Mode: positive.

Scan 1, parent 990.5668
227.176 100 C12H23N2O2+
403.199 78
70.066 71 C4H8N+
284.140 57 C16H18N3O2+
86.097 54 C5H12N+
199.181 43 C11H23N2O+
72.081 43 C4H10N+
326.244 43 C17H32N3O3+
256.146 37
125.071 34 C6H9N2O+
159.092 33 C10H11N2+
136.076 30 C8H10NO+
289.118 22 C15H17N2O4+
425.312 21
Ion C51H76N9O11+, likely [M+H]+ of C51H75N9O11; structure open. Elutes at 3.9 min.

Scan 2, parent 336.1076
146.060 100 C9H8NO+
174.055 26 C10H8NO2+
85.029 12 C4H5O2+
192.066 9 C10H10NO3+
163.059 7
162.055 6 C9H8NO2+
147.064 5
127.039 2
The ion is C16H18NO7+. Elutes at 4.0 min.
Candidates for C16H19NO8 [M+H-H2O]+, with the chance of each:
- 8% 2-oxindole-3-acetyl-glucose, O=C(CC1C(=O)Nc2ccccc21)OC1OC(CO)C(O)C(O)C1O
- 5% O=C(CC1C(=O)Nc2ccccc21)OCC1OC(O)C(O)C(O)C1O (in silico)
- 87% none of these

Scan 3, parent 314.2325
85.029 100 C4H5O2+
314.233 47 C17H32NO4+ (precursor)
153.128 12 C10H17O+
60.081 12 C3H10N+
255.159 11 C14H23O4+ (C3H9N lost)
243.114 8
69.070 7 C5H9+
255.113 6
135.117 6 C10H15+
81.070 5 C6H9+
109.102 3
93.070 3
111.117 3
269.128 3
CAR 10:1, C17H31NO4, [M+H]+; acylcarnitine by its class-specific fragments. Elutes at 4.0 min.

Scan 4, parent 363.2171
363.217 100 C21H31O5+ (precursor)
121.065 91 C8H9O+
345.207 59 C21H29O4+ (H2O lost)
309.184 54 C21H25O2+ (3 H2O lost)
123.081 49 C8H11O+
281.190 47 C20H25O+ (CH6O4 lost)
299.201 36 C20H27O2+ (CH2O2 + H2O lost)
97.065 27 C6H9O+
327.194 25
133.102 23 C10H13+
145.102 23 C11H13+
107.086 22 C8H11+
267.175 13 C19H23O+ (C2H8O4 lost)
93.070 13 C7H9+
The ion is C21H31O5+. Likely class: Steroids and steroid derivatives. Elutes at 4.1 min.

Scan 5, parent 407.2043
123.081 100 C8H11O+
219.088 83 C10H19OS2+
84.081 75 C5H10N+
171.084 58 C9H15OS+
254.158 43 C14H24NOS+
359.200 28 C17H31N2O4S+ (CH4S lost)
129.103 25
189.124 25 C8H17N2O3+
95.086 17 C7H11+
302.161 12 C15H28NOS2+
407.205 12 C18H35N2O4S2+ (precursor)
206.155 10 C13H20NO+
130.087 8 C6H12NO2+
86.097 4 C5H12N+
Ion C18H35N2O4S2+, likely [M+H]+ of C18H34N2O4S2; structure open. Likely class: Carboxylic acids and derivatives. Elutes at 4.1 min.
Candidates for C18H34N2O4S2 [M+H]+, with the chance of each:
- 12% CSCCC(CCCCC(=O)NCCCCC(NC(C)=O)C(=O)O)SC (in silico)
- 88% none of these

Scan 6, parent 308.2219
86.097 100 C5H12N+
132.102 85 C6H14NO2+
135.117 39 C10H15+
308.222 37 C18H30NO3+ (precursor)
149.133 26 C11H17+
262.217 25 C17H28NO+ (CH2O2 lost)
177.128 24 C12H17O+
93.070 23 C7H9+
133.101 16 C10H13+
107.086 15 C8H11+
79.055 11 C6H7+
81.070 8 C6H9+
69.070 6 C5H9+
95.086 5 C7H11+
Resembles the [M+H]+ spectrum of FA 10:2 amide of leucine (m/z 282.2064); the precursor differs by +C2H2. Formula C18H29NO3, [M+H]+. Suggests C2H2 more (two carbons and a double bond). The scaffold is a hypothesis. Elutes at 4.1 min.

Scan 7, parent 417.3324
70.066 100 C4H8N+
399.323 62 C22H43N2O4+ (H2O lost)
167.071 48 C9H11O3+
417.333 38 C22H45N2O5+ (precursor)
334.274 26 C21H36NO2+ (CH9NO3 lost)
58.066 23 C3H8N+
81.070 20 C6H9+
181.050 19 C9H9O4+
95.086 19 C7H11+
121.102 16 C9H13+
109.101 14 C8H13+
381.314 13 C22H41N2O3+ (2 H2O lost)
335.220 13
79.055 12 C6H7+
C22H45N2O5+ fits the precursor and fragments; [M+H]+ of C22H44N2O5. Structure not assigned. Elutes at 4.2 min.

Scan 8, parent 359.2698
85.029 100 C4H5O2+
359.270 76 C22H35N2O2+ (precursor)
81.070 67 C6H9+
95.086 62 C7H11+
72.081 59 C4H10N+
342.244 50 C22H32NO2+ (NH3 lost)
137.132 36 C10H17+
201.092 29 C13H13O2+
121.101 29 C9H13+
67.055 28 C5H7+
155.144 28 C10H19O+
70.065 26 C4H8N+
109.102 26 C8H13+
60.081 26 C3H10N+
The ion is C22H35N2O2+. Elutes at 4.2 min.

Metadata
Organism: Mus musculus
Instrument: Q Exactive
Material: colon
Extract: methanol-water (1:1)
Method: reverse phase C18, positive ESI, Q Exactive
Dataset: ABX 3D Mouse Plates 1-16
